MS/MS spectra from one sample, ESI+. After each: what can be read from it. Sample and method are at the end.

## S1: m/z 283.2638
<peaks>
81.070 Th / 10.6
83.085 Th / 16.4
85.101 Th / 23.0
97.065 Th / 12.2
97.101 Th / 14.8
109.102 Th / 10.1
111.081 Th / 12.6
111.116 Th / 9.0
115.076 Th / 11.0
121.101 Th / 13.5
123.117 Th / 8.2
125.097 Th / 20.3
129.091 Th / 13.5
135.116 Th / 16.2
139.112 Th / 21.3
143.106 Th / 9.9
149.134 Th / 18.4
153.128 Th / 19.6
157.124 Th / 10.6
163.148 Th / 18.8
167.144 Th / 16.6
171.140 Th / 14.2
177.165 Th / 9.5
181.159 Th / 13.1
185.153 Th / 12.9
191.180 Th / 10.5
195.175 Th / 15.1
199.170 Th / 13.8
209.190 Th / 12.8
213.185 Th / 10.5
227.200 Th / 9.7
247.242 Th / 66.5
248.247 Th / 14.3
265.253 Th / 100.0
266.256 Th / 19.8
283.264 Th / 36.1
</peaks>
Ion formula C18H35O2+; adduct and structure open. tR 506 s.
Assigned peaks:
81.070 = C6H9+
83.085 = C6H11+
85.101 = C6H13+
97.065 = C6H9O+
97.101 = C7H13+
109.102 = C8H13+
111.081 = C7H11O+
111.116 = C8H15+
115.076 = C6H11O2+
121.101 = C9H13+
123.117 = C9H15+
125.097 = C8H13O+
129.091 = C7H13O2+
135.116 = C10H15+
139.112 = C9H15O+
143.106 = C8H15O2+
149.134 = C11H17+
153.128 = C10H17O+
157.124 = C9H17O2+
167.144 = C11H19O+
181.159 = C12H21O+
185.153 = C11H21O2+ (loss of C7H14)
195.175 = C13H23O+ (loss of C5H12O)
199.170 = C12H23O2+ (loss of C6H12)
209.190 = C14H25O+ (loss of C4H10O)
213.185 = C13H25O2+ (loss of C5H10)
227.200 = C14H27O2+ (loss of C4H8)
247.242 = C18H31+ (loss of 2 H2O)
265.253 = C18H33O+ (loss of H2O)
283.264 = precursor

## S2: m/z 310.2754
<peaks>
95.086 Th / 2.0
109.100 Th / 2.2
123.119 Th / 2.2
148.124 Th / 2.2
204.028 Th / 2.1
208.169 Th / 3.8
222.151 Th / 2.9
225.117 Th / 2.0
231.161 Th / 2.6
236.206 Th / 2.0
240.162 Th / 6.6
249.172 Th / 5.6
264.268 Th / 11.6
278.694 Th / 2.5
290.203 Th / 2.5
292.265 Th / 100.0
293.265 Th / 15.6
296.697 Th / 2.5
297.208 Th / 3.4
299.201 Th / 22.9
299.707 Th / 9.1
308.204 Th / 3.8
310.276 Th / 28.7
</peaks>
Ion formula C19H36NO2+; adduct and structure open. tR 508 s.
Assigned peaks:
264.268 = C18H34N+ (loss of CH2O2)
292.265 = C19H34NO+ (loss of H2O)
310.276 = precursor

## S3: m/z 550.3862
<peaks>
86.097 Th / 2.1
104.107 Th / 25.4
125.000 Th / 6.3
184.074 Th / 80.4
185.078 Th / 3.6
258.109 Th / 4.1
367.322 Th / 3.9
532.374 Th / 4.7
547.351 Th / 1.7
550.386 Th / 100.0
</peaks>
Level 3: LPC 20:1 | C28H56NO7P | [M+H]+. tR 516 s.
Assigned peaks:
104.107 = C5H14NO+
125.000 = C2H6O4P+
184.074 = C5H15NO4P+
367.322 = C23H43O3+
532.374 = C28H55NO6P+ (loss of H2O)
550.386 = precursor

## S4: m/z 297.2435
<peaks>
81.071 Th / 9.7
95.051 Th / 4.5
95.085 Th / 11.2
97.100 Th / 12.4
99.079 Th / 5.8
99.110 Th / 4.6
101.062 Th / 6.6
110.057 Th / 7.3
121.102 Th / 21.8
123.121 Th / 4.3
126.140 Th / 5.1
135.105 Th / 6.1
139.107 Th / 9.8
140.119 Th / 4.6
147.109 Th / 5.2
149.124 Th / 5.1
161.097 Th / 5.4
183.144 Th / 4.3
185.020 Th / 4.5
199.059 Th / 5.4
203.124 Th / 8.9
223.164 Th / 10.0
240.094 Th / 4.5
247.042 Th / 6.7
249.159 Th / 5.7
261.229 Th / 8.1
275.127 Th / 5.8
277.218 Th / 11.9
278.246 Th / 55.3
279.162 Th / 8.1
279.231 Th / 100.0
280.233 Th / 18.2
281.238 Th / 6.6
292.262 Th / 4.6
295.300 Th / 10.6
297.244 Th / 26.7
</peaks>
Ion formula C18H33O3+; adduct and structure open. tR 490 s.
Assigned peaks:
81.071 = C6H9+
121.102 = C9H13+
161.097 = C11H13O+
279.231 = C18H31O2+ (loss of H2O)
297.244 = precursor

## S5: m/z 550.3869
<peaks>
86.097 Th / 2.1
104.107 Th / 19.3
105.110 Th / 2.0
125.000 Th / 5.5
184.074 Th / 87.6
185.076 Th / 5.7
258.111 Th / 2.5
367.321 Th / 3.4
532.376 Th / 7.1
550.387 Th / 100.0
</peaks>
lysophosphatidylcholine; LPC 20:1; C28H56NO7P; [M+H]+. The chain is known only by its carbons and double bonds. tR 514 s.
Assigned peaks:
104.107 = C5H14NO+
125.000 = C2H6O4P+
184.074 = C5H15NO4P+
532.376 = C28H55NO6P+ (loss of H2O)
550.387 = precursor

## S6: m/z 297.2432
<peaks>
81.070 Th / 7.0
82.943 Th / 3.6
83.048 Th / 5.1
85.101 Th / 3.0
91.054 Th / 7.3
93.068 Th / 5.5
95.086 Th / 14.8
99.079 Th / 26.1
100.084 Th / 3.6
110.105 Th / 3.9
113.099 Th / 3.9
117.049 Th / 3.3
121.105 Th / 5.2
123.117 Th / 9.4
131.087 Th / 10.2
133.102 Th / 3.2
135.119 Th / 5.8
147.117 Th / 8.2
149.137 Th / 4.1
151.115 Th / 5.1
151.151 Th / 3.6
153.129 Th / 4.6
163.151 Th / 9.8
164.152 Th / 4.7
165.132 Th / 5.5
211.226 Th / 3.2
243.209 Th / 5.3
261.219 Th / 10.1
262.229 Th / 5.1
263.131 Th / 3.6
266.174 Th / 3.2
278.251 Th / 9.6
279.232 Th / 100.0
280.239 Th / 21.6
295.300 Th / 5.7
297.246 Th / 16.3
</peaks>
Ion formula C18H33O3+; adduct and structure open. Likely class: Fatty Acyls. tR 491 s.
Assigned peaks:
81.070 = C6H9+
91.054 = C7H7+
95.086 = C7H11+
123.117 = C9H15+
131.087 = C10H11+
147.117 = C11H15+
279.232 = C18H31O2+ (loss of H2O)
297.246 = precursor

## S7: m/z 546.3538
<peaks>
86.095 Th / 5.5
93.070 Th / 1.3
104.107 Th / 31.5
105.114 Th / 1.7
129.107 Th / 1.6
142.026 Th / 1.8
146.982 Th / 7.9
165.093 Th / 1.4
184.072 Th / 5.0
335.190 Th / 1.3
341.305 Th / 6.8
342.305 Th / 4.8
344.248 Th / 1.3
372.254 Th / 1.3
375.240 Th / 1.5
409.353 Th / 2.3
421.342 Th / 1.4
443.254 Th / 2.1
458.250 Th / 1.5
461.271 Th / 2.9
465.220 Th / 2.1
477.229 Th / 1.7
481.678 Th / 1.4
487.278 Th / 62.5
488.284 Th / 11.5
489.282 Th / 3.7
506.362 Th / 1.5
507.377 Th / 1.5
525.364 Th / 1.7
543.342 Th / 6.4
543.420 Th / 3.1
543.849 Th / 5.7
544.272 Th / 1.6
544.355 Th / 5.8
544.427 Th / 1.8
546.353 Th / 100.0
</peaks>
Level 3: C26H54NO7P | [M+Na]+ | LPC 18:0 or isomer. Belongs to lysophosphatidylcholine. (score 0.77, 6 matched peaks). tR 502 s.
Assigned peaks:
104.107 = C5H14NO+
146.982 = C2H5NaO4P+
341.305 = C21H41O3+
487.278 = C23H45NaO7P+ (loss of C3H9N)
546.353 = precursor

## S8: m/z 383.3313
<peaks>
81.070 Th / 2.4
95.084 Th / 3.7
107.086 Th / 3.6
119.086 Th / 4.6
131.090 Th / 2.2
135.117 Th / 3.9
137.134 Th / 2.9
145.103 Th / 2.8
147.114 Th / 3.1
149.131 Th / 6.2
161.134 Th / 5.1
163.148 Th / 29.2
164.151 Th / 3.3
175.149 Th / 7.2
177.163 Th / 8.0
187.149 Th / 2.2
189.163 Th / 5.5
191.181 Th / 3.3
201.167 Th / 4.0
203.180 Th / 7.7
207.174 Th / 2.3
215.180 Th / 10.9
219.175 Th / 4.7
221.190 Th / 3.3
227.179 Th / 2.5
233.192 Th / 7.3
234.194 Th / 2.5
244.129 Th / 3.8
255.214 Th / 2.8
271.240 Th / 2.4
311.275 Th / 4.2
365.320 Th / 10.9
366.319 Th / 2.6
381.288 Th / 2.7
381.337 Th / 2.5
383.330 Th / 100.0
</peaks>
Ion formula C27H43O+; adduct and structure open. tR 512 s.
Assigned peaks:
81.070 = C6H9+
107.086 = C8H11+
119.086 = C9H11+
135.117 = C10H15+
137.134 = C10H17+
163.148 = C12H19+
175.149 = C13H19+
177.163 = C13H21+
187.149 = C14H19+
189.163 = C14H21+
191.181 = C14H23+
203.180 = C15H23+
207.174 = C14H23O+
215.180 = C16H23+
219.175 = C15H23O+
221.190 = C15H25O+
227.179 = C17H23+
311.275 = C23H35+ (loss of C4H8O)
365.320 = C27H41+ (loss of H2O)
383.330 = precursor

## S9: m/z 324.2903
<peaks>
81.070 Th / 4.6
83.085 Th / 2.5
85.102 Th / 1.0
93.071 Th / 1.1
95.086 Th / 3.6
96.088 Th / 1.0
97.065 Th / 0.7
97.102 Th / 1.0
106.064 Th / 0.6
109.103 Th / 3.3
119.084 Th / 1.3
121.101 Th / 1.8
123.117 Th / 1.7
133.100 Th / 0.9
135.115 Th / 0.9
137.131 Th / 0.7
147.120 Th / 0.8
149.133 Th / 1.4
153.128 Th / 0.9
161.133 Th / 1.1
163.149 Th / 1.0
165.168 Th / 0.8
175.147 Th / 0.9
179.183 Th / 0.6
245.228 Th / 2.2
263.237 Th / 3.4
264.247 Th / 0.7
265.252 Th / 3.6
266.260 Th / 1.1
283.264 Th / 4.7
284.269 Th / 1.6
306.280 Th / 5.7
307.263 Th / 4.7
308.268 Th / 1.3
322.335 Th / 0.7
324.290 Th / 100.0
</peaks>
Ion formula C20H38NO2+; adduct and structure open. tR 506 s.
Assigned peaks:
81.070 = C6H9+
85.102 = C6H13+
93.071 = C7H9+
95.086 = C7H11+
97.065 = C6H9O+
97.102 = C7H13+
106.064 = C7H8N+
121.101 = C9H13+
123.117 = C9H15+
149.133 = C11H17+
153.128 = C10H17O+
161.133 = C12H17+
163.149 = C12H19+
245.228 = C18H29+ (loss of C2H9NO2)
263.237 = C18H31O+ (loss of C2H7NO)
265.252 = C18H33O+ (loss of C2H5NO)
283.264 = C18H35O2+ (loss of C2H3N)
306.280 = C20H36NO+ (loss of H2O)
307.263 = C20H35O2+ (loss of NH3)
324.290 = precursor

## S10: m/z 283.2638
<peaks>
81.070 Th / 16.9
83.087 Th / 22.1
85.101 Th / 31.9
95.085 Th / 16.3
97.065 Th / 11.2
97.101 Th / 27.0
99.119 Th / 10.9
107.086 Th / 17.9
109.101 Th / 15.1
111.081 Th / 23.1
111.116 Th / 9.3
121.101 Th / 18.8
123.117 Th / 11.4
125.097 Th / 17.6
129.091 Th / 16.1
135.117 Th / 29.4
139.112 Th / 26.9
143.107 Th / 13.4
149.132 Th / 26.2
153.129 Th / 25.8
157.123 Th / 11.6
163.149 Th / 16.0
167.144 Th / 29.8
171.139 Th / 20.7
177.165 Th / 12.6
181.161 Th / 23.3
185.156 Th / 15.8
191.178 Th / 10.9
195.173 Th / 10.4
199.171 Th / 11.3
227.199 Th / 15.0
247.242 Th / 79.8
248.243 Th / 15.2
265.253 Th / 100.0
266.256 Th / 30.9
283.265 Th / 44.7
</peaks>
Ion formula C18H35O2+; adduct and structure open. tR 504 s.
Assigned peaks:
81.070 = C6H9+
83.087 = C6H11+
85.101 = C6H13+
95.085 = C7H11+
97.065 = C6H9O+
97.101 = C7H13+
107.086 = C8H11+
109.101 = C8H13+
111.081 = C7H11O+
111.116 = C8H15+
121.101 = C9H13+
123.117 = C9H15+
125.097 = C8H13O+
129.091 = C7H13O2+
135.117 = C10H15+
139.112 = C9H15O+
143.107 = C8H15O2+
149.132 = C11H17+
153.129 = C10H17O+
157.123 = C9H17O2+
167.144 = C11H19O+
171.139 = C10H19O2+
195.173 = C13H23O+ (loss of C5H12O)
247.242 = C18H31+ (loss of 2 H2O)
265.253 = C18H33O+ (loss of H2O)
283.265 = precursor

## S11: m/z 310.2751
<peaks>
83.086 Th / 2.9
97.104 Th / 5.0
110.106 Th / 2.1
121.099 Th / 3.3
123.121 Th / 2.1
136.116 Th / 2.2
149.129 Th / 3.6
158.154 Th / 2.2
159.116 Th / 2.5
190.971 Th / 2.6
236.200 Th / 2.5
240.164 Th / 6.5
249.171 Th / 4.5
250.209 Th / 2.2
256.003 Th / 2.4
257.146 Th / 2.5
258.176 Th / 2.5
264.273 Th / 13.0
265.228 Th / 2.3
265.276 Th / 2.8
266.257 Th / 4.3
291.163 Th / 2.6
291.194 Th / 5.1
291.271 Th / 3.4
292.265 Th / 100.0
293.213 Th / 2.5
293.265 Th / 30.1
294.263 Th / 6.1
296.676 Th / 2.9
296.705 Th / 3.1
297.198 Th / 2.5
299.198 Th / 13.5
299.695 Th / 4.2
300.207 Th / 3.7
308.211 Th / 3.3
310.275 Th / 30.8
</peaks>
Ion formula C19H36NO2+; adduct and structure open. tR 507 s.
Assigned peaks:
292.265 = C19H34NO+ (loss of H2O)
310.275 = precursor

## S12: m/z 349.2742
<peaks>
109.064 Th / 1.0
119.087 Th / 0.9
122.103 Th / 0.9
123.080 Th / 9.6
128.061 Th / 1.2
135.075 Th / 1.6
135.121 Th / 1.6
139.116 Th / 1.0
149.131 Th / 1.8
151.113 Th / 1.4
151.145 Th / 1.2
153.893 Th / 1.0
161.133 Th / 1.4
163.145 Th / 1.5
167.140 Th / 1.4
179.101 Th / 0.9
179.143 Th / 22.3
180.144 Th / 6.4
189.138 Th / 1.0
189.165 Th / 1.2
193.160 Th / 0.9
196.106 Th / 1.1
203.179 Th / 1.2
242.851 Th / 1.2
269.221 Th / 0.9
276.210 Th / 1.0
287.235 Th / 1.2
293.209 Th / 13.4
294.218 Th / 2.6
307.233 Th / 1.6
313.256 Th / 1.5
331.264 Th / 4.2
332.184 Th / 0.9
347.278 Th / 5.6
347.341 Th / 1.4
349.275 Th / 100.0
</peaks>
Ion formula C22H37O3+; adduct and structure open. tR 511 s.
Structure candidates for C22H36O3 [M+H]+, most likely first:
15% CCCC=Cc1oc(CCCCCCCCCCC(=O)O)c(C)c1C
10% 12,15-Epoxy-13,14-dimethyleicosa-10,12,14-trienoic acid, CCCCCc1oc(C=CCCCCCCCCC(=O)O)c(C)c1C
75% other
Assigned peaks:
119.087 = C9H11+
123.080 = C8H11O+
151.113 = C10H15O+
161.133 = C12H17+
179.143 = C12H19O+
189.165 = C14H21+
193.160 = C13H21O+
203.179 = C15H23+
294.218 = C18H30O3+•
331.264 = C22H35O2+ (loss of H2O)
349.275 = precursor

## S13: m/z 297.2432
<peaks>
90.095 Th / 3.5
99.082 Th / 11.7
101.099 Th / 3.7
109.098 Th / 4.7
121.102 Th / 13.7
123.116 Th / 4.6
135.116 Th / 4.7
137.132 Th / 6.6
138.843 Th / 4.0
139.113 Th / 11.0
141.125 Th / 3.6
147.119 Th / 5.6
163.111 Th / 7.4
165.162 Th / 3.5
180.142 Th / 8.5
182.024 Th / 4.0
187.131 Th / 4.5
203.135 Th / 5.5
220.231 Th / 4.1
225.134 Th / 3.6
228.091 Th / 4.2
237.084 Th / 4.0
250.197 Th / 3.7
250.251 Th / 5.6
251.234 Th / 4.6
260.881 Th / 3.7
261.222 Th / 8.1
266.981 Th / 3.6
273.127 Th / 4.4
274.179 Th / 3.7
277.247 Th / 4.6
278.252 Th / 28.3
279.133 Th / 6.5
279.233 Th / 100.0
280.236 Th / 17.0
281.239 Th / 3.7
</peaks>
Ion formula C18H33O3+; adduct and structure open. tR 491 s.
Assigned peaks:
121.102 = C9H13+
123.116 = C9H15+
137.132 = C10H17+
139.113 = C9H15O+
261.222 = C18H29O+ (loss of 2 H2O)
279.233 = C18H31O2+ (loss of H2O)

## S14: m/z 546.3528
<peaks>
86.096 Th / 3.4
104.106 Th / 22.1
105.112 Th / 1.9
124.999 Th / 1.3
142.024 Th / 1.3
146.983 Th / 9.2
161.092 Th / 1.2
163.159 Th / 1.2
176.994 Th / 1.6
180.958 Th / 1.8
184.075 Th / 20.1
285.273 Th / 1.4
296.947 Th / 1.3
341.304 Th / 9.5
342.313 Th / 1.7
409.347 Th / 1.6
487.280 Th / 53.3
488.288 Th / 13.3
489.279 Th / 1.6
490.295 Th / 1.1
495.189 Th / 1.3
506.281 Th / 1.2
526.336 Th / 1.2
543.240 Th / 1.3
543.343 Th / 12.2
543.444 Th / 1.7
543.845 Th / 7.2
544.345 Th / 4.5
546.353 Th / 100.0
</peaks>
Level 3: C26H54NO7P | [M+Na]+ | LPC 18:0 or isomer. Compound class: lysophosphatidylcholine. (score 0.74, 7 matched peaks). tR 504 s.
Assigned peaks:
104.106 = C5H14NO+
146.983 = C2H5NaO4P+
176.994 = C3H7NaO5P+
184.075 = C12H10NO+
341.304 = C21H41O3+
487.280 = C23H45NaO7P+ (loss of C3H9N)
546.353 = precursor

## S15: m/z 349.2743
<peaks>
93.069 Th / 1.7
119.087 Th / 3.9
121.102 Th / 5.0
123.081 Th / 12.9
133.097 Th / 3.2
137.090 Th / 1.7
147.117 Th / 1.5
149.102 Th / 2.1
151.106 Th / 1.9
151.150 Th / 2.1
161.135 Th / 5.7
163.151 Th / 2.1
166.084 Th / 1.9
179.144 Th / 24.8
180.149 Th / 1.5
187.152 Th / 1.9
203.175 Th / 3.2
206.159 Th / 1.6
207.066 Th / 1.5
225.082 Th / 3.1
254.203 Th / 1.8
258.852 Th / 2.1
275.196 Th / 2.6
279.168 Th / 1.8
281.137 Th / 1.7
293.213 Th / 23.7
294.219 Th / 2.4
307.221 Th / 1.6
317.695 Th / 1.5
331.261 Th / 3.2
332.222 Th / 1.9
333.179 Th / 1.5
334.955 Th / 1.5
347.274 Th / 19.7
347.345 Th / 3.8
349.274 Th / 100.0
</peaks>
Ion formula C22H37O3+; adduct and structure open. tR 513 s.
Structure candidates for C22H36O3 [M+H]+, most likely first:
15% CCCC=Cc1oc(CCCCCCCCCCC(=O)O)c(C)c1C
11% 12,15-Epoxy-13,14-dimethyleicosa-10,12,14-trienoic acid, CCCCCc1oc(C=CCCCCCCCCC(=O)O)c(C)c1C
74% other
Assigned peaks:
93.069 = C7H9+
121.102 = C9H13+
123.081 = C8H11O+
147.117 = C11H15+
179.144 = C12H19O+
293.213 = C18H29O3+ (loss of C4H8)
349.274 = precursor

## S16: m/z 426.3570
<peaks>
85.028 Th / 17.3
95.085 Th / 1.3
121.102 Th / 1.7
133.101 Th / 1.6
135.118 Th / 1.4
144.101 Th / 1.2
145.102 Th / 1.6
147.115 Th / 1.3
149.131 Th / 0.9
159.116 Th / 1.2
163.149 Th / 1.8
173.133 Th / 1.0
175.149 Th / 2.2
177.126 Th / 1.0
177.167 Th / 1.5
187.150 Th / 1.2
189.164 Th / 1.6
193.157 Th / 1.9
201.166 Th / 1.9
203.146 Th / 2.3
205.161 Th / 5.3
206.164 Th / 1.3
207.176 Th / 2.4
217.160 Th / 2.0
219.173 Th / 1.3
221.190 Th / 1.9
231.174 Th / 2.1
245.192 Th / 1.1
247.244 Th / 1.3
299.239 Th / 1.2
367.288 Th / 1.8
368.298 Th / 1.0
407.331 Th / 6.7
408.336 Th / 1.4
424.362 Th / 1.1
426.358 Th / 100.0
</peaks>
Fragments are those of a acylcarnitine. Mass fits CAR 18:1, C25H47NO4, as [M+H]+. tR 491 s.
Assigned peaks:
85.028 = C4H5O2+
95.085 = C7H11+
121.102 = C9H13+
133.101 = C10H13+
135.118 = C10H15+
145.102 = C11H13+
159.116 = C12H15+
163.149 = C12H19+
173.133 = C13H17+
175.149 = C13H19+
189.164 = C14H21+
207.176 = C14H23O+
217.160 = C15H21O+
221.190 = C15H25O+
231.174 = C16H23O+
247.244 = C18H31+
426.358 = precursor

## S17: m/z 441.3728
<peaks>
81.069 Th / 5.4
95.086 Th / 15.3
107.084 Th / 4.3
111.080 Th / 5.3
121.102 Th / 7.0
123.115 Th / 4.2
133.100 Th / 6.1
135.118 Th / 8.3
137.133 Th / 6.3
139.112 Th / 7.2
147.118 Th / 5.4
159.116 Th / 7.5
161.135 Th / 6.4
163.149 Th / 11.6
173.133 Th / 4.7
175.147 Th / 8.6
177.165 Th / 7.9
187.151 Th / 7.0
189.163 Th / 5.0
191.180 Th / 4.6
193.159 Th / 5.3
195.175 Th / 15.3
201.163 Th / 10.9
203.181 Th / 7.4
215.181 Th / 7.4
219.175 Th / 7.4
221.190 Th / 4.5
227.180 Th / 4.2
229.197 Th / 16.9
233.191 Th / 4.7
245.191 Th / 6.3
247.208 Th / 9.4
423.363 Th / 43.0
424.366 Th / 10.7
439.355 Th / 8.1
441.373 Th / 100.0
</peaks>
Tentative: Soyaspongenol C (C30H48O2, [M+H]+), CC1(C)C=CC2(C)CCC3(C)C(=CCC4C5(C)CCC(O)C(C)(CO)C5CCC43C)C2C1, or a close isomer. Class: Lipids and lipid-like molecules > Prenol lipids. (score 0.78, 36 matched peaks). tR 499 s.
Assigned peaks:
81.069 = C6H9+
95.086 = C7H11+
111.080 = C7H11O+
121.102 = C9H13+
135.118 = C10H15+
137.133 = C10H17+
159.116 = C12H15+
163.149 = C12H19+
173.133 = C13H17+
175.147 = C13H19+
177.165 = C13H21+
189.163 = C14H21+
191.180 = C14H23+
201.163 = C15H21+
215.181 = C16H23+
219.175 = C15H23O+
221.190 = C15H25O+
227.180 = C17H23+
229.197 = C17H25+
233.191 = C16H25O+
247.208 = C17H27O+
423.363 = C30H47O+ (loss of H2O)
441.373 = precursor

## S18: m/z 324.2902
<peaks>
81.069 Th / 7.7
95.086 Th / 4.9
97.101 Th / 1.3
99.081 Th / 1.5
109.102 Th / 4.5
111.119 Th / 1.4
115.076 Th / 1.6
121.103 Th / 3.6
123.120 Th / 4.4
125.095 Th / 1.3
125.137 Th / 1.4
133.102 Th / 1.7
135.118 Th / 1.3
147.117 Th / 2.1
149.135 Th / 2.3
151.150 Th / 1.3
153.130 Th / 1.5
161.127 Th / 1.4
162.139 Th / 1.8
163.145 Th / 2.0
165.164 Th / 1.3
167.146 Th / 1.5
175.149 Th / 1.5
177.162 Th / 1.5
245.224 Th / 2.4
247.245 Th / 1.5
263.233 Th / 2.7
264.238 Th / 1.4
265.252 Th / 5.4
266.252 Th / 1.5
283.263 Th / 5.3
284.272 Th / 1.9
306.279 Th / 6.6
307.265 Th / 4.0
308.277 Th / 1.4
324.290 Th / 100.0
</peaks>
Ion formula C20H38NO2+; adduct and structure open. tR 505 s.
Assigned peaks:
81.069 = C6H9+
95.086 = C7H11+
97.101 = C7H13+
99.081 = C6H11O+
109.102 = C8H13+
115.076 = C6H11O2+
133.102 = C10H13+
135.118 = C10H15+
147.117 = C11H15+
165.164 = C12H21+
175.149 = C13H19+
265.252 = C18H33O+ (loss of C2H5NO)
283.263 = C18H35O2+ (loss of C2H3N)
306.279 = C20H36NO+ (loss of H2O)
307.265 = C20H35O2+ (loss of NH3)
324.290 = precursor

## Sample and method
Species: Mus musculus
Mass spectrometer: maXis
Preparation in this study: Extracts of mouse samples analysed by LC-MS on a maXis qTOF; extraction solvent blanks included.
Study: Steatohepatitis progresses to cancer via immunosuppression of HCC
